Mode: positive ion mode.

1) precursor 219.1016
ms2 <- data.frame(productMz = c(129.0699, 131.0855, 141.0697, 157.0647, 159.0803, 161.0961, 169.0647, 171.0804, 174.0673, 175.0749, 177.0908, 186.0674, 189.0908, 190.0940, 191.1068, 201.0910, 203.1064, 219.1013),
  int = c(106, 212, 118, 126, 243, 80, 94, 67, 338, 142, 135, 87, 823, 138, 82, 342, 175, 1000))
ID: Ion formula C13H15O3+; adduct and structure open. (p = 1.00). RT = 2.6 min.
Assigned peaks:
129.0699 C10H9+ loss of C3H6O3
131.0855 C10H11+ loss of C3H4O3
141.0697 C11H9+ loss of C2H6O3
157.0647 C11H9O+ loss of C2H6O2
159.0803 C11H11O+ loss of C2H4O2
161.0961 C11H13O+ loss of C2H2O2
169.0647 C12H9O+ loss of CH6O2
171.0804 C12H11O+ loss of CH4O2
174.0673 C11H10O2+•
175.0749 C11H11O2+ loss of C2H4O
177.0908 C11H13O2+ loss of C2H2O
186.0674 C12H10O2+•
189.0908 C12H13O2+ loss of CH2O
191.1068 C12H15O2+ loss of CO
201.0910 C13H13O2+ loss of H2O
219.1013 precursor

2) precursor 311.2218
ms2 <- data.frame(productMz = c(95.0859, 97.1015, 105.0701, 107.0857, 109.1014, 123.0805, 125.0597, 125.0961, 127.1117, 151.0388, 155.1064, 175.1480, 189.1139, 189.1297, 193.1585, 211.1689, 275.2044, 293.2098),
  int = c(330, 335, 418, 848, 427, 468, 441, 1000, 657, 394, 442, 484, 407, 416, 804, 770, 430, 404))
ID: Ion formula C18H31O4+; adduct and structure open. (p = 1.00). RT = 3.3 min.
Assigned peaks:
95.0859 C7H11+
97.1015 C7H13+
105.0701 C8H9+
107.0857 C8H11+
109.1014 C8H13+
123.0805 C8H11O+
125.0597 C7H9O2+
127.1117 C8H15O+
151.0388 C8H7O3+
155.1064 C9H15O2+
175.1480 C13H19+
193.1585 C13H21O+
211.1689 C13H23O2+

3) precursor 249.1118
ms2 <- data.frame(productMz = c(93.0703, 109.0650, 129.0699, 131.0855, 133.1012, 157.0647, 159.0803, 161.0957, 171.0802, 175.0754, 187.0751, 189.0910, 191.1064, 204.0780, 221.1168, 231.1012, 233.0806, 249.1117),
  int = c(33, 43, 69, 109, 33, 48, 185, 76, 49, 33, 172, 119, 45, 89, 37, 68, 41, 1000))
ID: Ion formula C14H17O4+; adduct and structure open. (p = 1.00). RT = 2.6 min.
Assigned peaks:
93.0703 C7H9+
109.0650 C7H9O+
129.0699 C10H9+
131.0855 C10H11+
157.0647 C11H9O+ loss of C3H8O3
159.0803 C11H11O+ loss of C3H6O3
161.0957 C11H13O+ loss of C3H4O3
171.0802 C12H11O+ loss of C2H6O3
175.0754 C11H11O2+ loss of C3H6O2
187.0751 C12H11O2+ loss of C2H6O2
189.0910 C12H13O2+ loss of C2H4O2
191.1064 C12H15O2+ loss of C2H2O2
204.0780 C12H12O3+•
221.1168 C13H17O3+ loss of CO
231.1012 C14H15O3+ loss of H2O
233.0806 C13H13O4+ loss of CH4
249.1117 precursor

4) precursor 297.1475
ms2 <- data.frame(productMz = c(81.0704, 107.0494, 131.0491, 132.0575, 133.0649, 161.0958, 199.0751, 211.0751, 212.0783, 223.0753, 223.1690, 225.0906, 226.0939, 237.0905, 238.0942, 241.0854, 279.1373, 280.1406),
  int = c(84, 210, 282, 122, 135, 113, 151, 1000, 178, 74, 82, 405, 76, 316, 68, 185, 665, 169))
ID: Likely formula C19H20O3 ([M+H]+, ion C19H21O3+). (p = 0.98). RT = 3.1 min.
Assigned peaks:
81.0704 C6H9+
107.0494 C7H7O+
131.0491 C9H7O+
132.0575 C9H8O+•
133.0649 C9H9O+
161.0958 C11H13O+
199.0751 C13H11O2+ loss of C6H10O
211.0751 C14H11O2+ loss of C5H10O
223.0753 C15H11O2+ loss of C4H10O
225.0906 C15H13O2+ loss of C4H8O
237.0905 C16H13O2+ loss of C3H8O
241.0854 C15H13O3+ loss of C4H8
279.1373 C19H19O2+ loss of H2O
Chance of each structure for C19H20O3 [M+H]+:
Acerogenin L, O=C1CCCCc2ccc(cc2)Oc2cc(ccc2O)CC1: 0.06
Oc1ccc2cc1Oc1ccc(cc1)CCC(O)CCC=C2 (in silico): 0.04
not listed: 0.90

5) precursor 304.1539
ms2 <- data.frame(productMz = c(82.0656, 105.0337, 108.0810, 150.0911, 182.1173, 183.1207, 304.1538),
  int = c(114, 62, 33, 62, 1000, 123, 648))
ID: Level 2: Cocaine | C17H21NO4 | [M+H]+ | c1ccccc1C(=O)OC1CC2CCC(C1C(=O)OC)N2C. Class: Benzenoids / Benzene and substituted derivatives. RT = 2.6 min.
Assigned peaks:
82.0656 C5H8N+
105.0337 C7H5O+ benzoyl
108.0810 C7H10N+
150.0911 C9H12NO+
182.1173 C10H16NO2+
304.1538 precursor

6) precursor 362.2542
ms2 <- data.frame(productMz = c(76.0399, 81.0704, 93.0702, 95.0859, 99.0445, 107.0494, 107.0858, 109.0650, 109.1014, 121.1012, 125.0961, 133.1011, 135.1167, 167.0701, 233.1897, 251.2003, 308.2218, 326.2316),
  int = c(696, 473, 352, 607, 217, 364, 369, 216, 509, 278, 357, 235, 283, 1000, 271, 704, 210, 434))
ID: Likely formula C18H35NO6 ([M+H]+, ion C18H36NO6+). (p = 0.94). RT = 3.3 min.
Assigned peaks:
76.0399 C2H6NO2+
81.0704 C6H9+
93.0702 C7H9+
95.0859 C7H11+
99.0445 C5H7O2+
107.0494 C7H7O+
107.0858 C8H11+
109.0650 C7H9O+
109.1014 C8H13+
121.1012 C9H13+
135.1167 C10H15+
167.0701 C9H11O3+
233.1897 C16H25O+
251.2003 C16H27O2+
308.2218 C18H30NO3+ loss of 3 H2O
Chance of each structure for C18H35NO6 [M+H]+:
O=C(O)CNC(=O)CCCCCCCC(O)C(O)CCCCCCO (in silico): 0.16
not listed: 0.84

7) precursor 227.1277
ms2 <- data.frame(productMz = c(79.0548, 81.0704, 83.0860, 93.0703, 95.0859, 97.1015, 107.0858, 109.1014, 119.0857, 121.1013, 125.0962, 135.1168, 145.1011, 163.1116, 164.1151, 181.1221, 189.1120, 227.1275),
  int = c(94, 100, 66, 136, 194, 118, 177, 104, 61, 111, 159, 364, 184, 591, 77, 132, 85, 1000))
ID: Ion formula C12H19O4+; adduct and structure open. (p = 1.00). RT = 3.4 min.
Assigned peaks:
79.0548 C6H7+
81.0704 C6H9+
83.0860 C6H11+
93.0703 C7H9+
95.0859 C7H11+
97.1015 C7H13+
107.0858 C8H11+
109.1014 C8H13+
119.0857 C9H11+
121.1013 C9H13+
135.1168 C10H15+ loss of C2H4O4
145.1011 C11H13+ loss of CH6O4
163.1116 C11H15O+ loss of CH2O2 + H2O
181.1221 C11H17O2+ loss of CH2O2
189.1120 C9H17O4+ loss of C3H2
227.1275 precursor

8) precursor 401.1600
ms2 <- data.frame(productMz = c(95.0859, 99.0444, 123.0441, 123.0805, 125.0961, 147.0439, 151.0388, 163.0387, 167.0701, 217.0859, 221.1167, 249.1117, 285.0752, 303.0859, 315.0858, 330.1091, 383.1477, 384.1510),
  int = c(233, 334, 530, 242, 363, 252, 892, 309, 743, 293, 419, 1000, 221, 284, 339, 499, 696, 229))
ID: The ion is best explained as C22H25O7+. RT = 3.2 min.
Assigned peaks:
95.0859 C7H11+
99.0444 C5H7O2+
123.0441 C7H7O2+
123.0805 C8H11O+
147.0439 C9H7O2+
151.0388 C8H7O3+
163.0387 C9H7O3+
167.0701 C9H11O3+
217.0859 C13H13O3+
221.1167 C13H17O3+
249.1117 C14H17O4+
285.0752 C16H13O5+
303.0859 C16H15O6+ loss of C6H10O
315.0858 C17H15O6+ loss of C5H10O
330.1091 C18H18O6+•

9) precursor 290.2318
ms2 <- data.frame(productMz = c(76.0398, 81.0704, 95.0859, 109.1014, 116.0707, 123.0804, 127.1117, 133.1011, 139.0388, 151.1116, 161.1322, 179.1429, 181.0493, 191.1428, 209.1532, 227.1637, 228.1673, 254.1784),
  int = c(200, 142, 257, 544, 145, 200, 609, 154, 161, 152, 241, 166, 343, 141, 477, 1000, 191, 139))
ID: Ion formula C15H32NO4+; adduct and structure open. (p = 0.96). RT = 2.5 min.
Assigned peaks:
81.0704 C6H9+
95.0859 C7H11+
109.1014 C8H13+
123.0804 C8H11O+
127.1117 C8H15O+
151.1116 C10H15O+
161.1322 C12H17+
179.1429 C12H19O+
191.1428 C13H19O+ loss of C2H13NO3
209.1532 C13H21O2+ loss of C2H11NO2
227.1637 C13H23O3+ loss of C2H9NO

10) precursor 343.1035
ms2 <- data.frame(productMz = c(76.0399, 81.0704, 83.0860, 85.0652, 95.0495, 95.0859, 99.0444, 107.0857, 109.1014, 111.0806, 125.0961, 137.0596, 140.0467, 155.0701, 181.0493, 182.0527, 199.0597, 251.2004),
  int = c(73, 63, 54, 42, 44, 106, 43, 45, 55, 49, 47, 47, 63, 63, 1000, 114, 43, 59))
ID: Ion formula C15H19O9+; adduct and structure open. (p = 0.93). RT = 3.2 min.
Assigned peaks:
81.0704 C6H9+
83.0860 C6H11+
85.0652 C5H9O+
95.0495 C6H7O+
95.0859 C7H11+
99.0444 C5H7O2+
107.0857 C8H11+
109.1014 C8H13+
111.0806 C7H11O+
137.0596 C8H9O2+
155.0701 C8H11O3+
181.0493 C9H9O4+
199.0597 C9H11O5+

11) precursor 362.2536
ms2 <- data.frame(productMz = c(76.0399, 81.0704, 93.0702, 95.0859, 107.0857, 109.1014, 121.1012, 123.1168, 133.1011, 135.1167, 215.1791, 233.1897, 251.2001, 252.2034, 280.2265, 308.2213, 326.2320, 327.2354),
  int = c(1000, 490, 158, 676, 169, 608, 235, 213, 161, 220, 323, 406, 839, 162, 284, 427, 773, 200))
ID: Likely formula C18H35NO6 ([M+H]+, ion C18H36NO6+). Class: Carboxylic acids and derivatives. (p = 0.99). RT = 2.8 min.
Assigned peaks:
76.0399 C2H6NO2+
81.0704 C6H9+
93.0702 C7H9+
95.0859 C7H11+
107.0857 C8H11+
109.1014 C8H13+
121.1012 C9H13+
123.1168 C9H15+
135.1167 C10H15+
215.1791 C16H23+
233.1897 C16H25O+
251.2001 C16H27O2+
280.2265 C17H30NO2+ loss of CH6O4
308.2213 C18H30NO3+ loss of 3 H2O
326.2320 C18H32NO4+ loss of 2 H2O
Chance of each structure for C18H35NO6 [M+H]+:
O=C(O)CNC(=O)CCCCCCCC(O)C(O)CCCCCCO (in silico): 0.16
not listed: 0.84

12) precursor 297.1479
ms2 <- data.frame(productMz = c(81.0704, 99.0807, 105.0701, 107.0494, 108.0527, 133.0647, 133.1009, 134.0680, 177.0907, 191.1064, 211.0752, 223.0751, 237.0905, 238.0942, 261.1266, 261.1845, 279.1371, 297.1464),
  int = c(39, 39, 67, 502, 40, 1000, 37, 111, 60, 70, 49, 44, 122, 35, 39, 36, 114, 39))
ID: Ion formula C19H21O3+; adduct and structure open. (p = 1.00). RT = 2.9 min.
Assigned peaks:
105.0701 C8H9+
107.0494 C7H7O+
133.0647 C9H9O+
177.0907 C11H13O2+
191.1064 C12H15O2+
211.0752 C14H11O2+ loss of C5H10O
223.0751 C15H11O2+ loss of C4H10O
237.0905 C16H13O2+ loss of C3H8O
297.1464 precursor

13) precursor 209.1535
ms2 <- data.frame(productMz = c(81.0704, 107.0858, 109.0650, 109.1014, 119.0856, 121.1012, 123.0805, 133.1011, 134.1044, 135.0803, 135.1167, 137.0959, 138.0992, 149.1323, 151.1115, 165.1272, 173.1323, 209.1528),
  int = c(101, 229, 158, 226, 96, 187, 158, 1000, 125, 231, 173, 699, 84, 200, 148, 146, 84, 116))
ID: Ion formula C13H21O2+; adduct and structure open. (p = 1.00). RT = 2.6 min.
Assigned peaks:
81.0704 C6H9+
107.0858 C8H11+
109.0650 C7H9O+
109.1014 C8H13+
119.0856 C9H11+ loss of C4H10O2
121.1012 C9H13+ loss of C4H8O2
123.0805 C8H11O+ loss of C5H10O
135.0803 C9H11O+ loss of C4H10O
135.1167 C10H15+ loss of C3H6O2
137.0959 C9H13O+ loss of C4H8O
149.1323 C11H17+ loss of C2H4O2
151.1115 C10H15O+ loss of C3H6O
165.1272 C11H17O+ loss of C2H4O
173.1323 C13H17+ loss of 2 H2O
209.1528 precursor

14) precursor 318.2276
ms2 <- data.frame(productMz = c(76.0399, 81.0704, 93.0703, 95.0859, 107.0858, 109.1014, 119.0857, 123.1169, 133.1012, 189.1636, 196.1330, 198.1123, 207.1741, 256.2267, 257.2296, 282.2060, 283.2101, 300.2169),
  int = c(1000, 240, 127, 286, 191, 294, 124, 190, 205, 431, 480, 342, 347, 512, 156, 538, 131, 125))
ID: Likely formula C16H31NO5 ([M+H]+, ion C16H32NO5+). Class: Carboxylic acids and derivatives. (p = 0.94). RT = 3.0 min.
Assigned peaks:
76.0399 C2H6NO2+
81.0704 C6H9+
93.0703 C7H9+
95.0859 C7H11+
107.0858 C8H11+
109.1014 C8H13+
119.0857 C9H11+
123.1169 C9H15+
189.1636 C14H21+
207.1741 C14H23O+
256.2267 C15H30NO2+ loss of CH2O3
282.2060 C16H28NO3+ loss of 2 H2O
300.2169 C16H30NO4+ loss of H2O

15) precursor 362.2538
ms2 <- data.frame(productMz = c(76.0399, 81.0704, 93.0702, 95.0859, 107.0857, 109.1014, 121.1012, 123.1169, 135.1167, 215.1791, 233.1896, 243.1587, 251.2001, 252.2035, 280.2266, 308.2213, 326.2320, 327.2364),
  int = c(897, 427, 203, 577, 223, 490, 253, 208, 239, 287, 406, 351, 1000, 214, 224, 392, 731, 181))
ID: Likely formula C18H35NO6 ([M+H]+, ion C18H36NO6+). Class: Carboxylic acids and derivatives. (p = 0.98). RT = 3.0 min.
Assigned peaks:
76.0399 C2H6NO2+
81.0704 C6H9+
93.0702 C7H9+
95.0859 C7H11+
107.0857 C8H11+
109.1014 C8H13+
121.1012 C9H13+
123.1169 C9H15+
135.1167 C10H15+
215.1791 C16H23+
233.1896 C16H25O+
243.1587 C13H23O4+
251.2001 C16H27O2+
280.2266 C17H30NO2+ loss of CH6O4
308.2213 C18H30NO3+ loss of 3 H2O
326.2320 C18H32NO4+ loss of 2 H2O
Chance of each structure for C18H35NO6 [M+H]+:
O=C(O)CNC(=O)CCCCCCCC(O)C(O)CCCCCCO (in silico): 0.16
not listed: 0.84

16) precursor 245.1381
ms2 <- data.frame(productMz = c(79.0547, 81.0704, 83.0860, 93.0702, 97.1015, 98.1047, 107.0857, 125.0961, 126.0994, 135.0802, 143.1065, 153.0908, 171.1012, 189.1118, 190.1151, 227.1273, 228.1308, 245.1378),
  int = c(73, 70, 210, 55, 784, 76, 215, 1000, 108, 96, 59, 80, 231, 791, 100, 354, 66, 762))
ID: Ion formula C12H21O5+; adduct and structure open. (p = 0.99). RT = 2.7 min.
Assigned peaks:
79.0547 C6H7+
81.0704 C6H9+
83.0860 C6H11+
93.0702 C7H9+
97.1015 C7H13+
107.0857 C8H11+
135.0802 C9H11O+
143.1065 C8H15O2+
153.0908 C9H13O2+ loss of C3H8O3
171.1012 C9H15O3+ loss of C3H6O2
189.1118 C9H17O4+ loss of C3H4O
227.1273 C12H19O4+ loss of H2O
245.1378 precursor

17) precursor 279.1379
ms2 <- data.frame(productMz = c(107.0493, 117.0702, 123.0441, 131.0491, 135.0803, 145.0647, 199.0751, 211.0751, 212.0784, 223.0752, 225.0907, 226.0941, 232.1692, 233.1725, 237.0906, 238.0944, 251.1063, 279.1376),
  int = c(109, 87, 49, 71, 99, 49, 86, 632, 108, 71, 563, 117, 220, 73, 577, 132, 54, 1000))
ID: Ion formula C19H19O2+; adduct and structure open. (p = 0.96). RT = 3.1 min.
Assigned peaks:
107.0493 C7H7O+
117.0702 C9H9+
123.0441 C7H7O2+
131.0491 C9H7O+
135.0803 C9H11O+
145.0647 C10H9O+
199.0751 C13H11O2+ loss of C6H8
211.0751 C14H11O2+ loss of C5H8
223.0752 C15H11O2+ loss of C4H8
225.0907 C15H13O2+ loss of C4H6
237.0906 C16H13O2+ loss of C3H6
251.1063 C17H15O2+ loss of C2H4
279.1376 precursor

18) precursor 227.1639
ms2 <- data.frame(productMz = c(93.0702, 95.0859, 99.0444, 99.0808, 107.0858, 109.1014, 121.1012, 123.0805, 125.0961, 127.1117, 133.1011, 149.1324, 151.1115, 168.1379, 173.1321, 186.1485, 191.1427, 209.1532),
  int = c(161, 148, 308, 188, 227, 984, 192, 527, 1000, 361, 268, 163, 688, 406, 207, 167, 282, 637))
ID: Ion formula C13H23O3+; adduct and structure open. (p = 1.00). RT = 2.6 min.
Assigned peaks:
93.0702 C7H9+
95.0859 C7H11+
99.0444 C5H7O2+
99.0808 C6H11O+
107.0858 C8H11+
109.1014 C8H13+
121.1012 C9H13+
123.0805 C8H11O+
127.1117 C8H15O+
149.1324 C11H17+ loss of C2H6O3
151.1115 C10H15O+ loss of C3H8O2
173.1321 C13H17+ loss of 3 H2O
191.1427 C13H19O+ loss of 2 H2O
209.1532 C13H21O2+ loss of H2O

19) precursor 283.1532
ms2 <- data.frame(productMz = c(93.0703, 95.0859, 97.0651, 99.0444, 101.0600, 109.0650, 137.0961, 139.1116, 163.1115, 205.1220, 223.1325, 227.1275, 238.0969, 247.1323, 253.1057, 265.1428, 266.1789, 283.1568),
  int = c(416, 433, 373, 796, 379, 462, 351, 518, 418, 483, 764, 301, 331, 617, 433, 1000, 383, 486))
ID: Likely formula C15H22O5 ([M+H]+, ion C15H23O5+). (p = 0.80). RT = 3.1 min.
Assigned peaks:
93.0703 C7H9+
95.0859 C7H11+
97.0651 C6H9O+
99.0444 C5H7O2+
101.0600 C5H9O2+
109.0650 C7H9O+
137.0961 C9H13O+
139.1116 C9H15O+
163.1115 C11H15O+
205.1220 C13H17O2+ loss of C2H6O3
223.1325 C13H19O3+ loss of C2H4O2
227.1275 C12H19O4+ loss of C3H4O
247.1323 C15H19O3+ loss of 2 H2O
265.1428 C15H21O4+ loss of H2O
283.1568 precursor
Chance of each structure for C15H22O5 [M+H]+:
2,5,8,11,14-Pentadecanepentone, CC(=O)CCC(=O)CCC(=O)CCC(=O)CCC(C)=O: 0.07
CC1CCC2C(C)(C=O)OC3OC4(C)CCC1C32OO4: 0.05
artemisinin, CC1CCC2C(C)C(=O)OC3OC4(C)CCC1C32OO4: 0.05
not listed: 0.83

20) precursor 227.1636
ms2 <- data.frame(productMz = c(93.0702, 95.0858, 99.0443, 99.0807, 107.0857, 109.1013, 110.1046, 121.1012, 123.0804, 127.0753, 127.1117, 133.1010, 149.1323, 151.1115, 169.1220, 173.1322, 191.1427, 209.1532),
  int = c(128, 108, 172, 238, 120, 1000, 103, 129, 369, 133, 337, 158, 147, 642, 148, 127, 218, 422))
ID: Level 3: related to the [M+H]+ ion of 7-methylidene-10-oxo-4-propan-2-ylundec-5-enoic acid, C=C(C=CC(CCC(=O)O)C(C)C)CCC(C)=O, with -C2H2 (-26.0157 Da). (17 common, 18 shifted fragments) Ion C13H23O3+, neutral C13H22O3. The scaffold is a hypothesis. RT = 2.5 min.
Assigned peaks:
93.0702 C7H9+
95.0858 C7H11+
99.0443 C5H7O2+
107.0857 C8H11+
109.1013 C8H13+
121.1012 C9H13+
123.0804 C8H11O+
127.0753 C7H11O2+
127.1117 C8H15O+
149.1323 C11H17+ loss of C2H6O3
151.1115 C10H15O+ loss of C3H8O2
169.1220 C10H17O2+ loss of C3H6O
173.1322 C13H17+ loss of 3 H2O
191.1427 C13H19O+ loss of 2 H2O
209.1532 C13H21O2+ loss of H2O

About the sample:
Listed for the study as a whole: Homo sapiens, environmental samples
Mass spectrometer: Orbitrap (Q-Exactive)
Preparation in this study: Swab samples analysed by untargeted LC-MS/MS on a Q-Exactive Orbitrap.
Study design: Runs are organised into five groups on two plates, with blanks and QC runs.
Sample metadata: material: swab
Accession: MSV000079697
